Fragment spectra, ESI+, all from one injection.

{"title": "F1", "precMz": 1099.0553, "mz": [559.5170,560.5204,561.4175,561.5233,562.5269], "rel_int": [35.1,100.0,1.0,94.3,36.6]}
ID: Unassigned. RT = 700 s

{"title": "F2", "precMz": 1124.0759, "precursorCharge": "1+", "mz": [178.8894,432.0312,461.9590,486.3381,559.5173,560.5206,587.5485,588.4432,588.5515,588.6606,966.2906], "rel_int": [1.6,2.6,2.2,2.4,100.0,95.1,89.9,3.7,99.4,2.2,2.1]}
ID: Not annotated. RT = 700 s

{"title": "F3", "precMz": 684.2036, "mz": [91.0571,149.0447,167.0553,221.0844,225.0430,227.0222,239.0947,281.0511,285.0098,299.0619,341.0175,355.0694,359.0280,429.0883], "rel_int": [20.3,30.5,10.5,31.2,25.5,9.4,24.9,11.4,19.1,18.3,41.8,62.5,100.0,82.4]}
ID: Unknown. RT = 709 s

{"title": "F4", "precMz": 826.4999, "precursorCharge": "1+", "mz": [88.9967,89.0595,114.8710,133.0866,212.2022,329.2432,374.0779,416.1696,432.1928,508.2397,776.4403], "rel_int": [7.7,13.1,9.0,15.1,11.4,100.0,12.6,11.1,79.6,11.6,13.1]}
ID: No confident match or formula. RT = 714 s

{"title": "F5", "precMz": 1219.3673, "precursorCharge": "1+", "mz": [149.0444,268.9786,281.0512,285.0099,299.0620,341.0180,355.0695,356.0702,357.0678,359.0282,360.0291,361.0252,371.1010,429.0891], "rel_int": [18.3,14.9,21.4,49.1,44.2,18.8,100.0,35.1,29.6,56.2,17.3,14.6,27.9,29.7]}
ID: No confident match or formula. RT = 716 s

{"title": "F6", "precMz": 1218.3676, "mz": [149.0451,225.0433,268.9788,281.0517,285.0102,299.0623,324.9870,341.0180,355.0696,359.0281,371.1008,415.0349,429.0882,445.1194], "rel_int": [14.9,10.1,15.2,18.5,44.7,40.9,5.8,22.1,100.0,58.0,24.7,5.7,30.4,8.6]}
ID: No annotation. RT = 724 s

{"title": "F7", "precMz": 283.1751, "precursorCharge": "1+", "mz": [64.9772,89.0594,128.8697,133.0860], "rel_int": [8.2,100.0,5.7,13.6], "label": ["","C4H9O2+","","C6H13O3+"]}
ID: The ion is C12H27O7+. Class: Organooxygen compounds. May be an in-source fragment. RT = 726 s

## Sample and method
Species: Amycolatopsis japonicum
Acquired on: Orbitrap ID-X
Preparation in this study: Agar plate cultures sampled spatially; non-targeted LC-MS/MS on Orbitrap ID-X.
Setting: agar plate
Dataset: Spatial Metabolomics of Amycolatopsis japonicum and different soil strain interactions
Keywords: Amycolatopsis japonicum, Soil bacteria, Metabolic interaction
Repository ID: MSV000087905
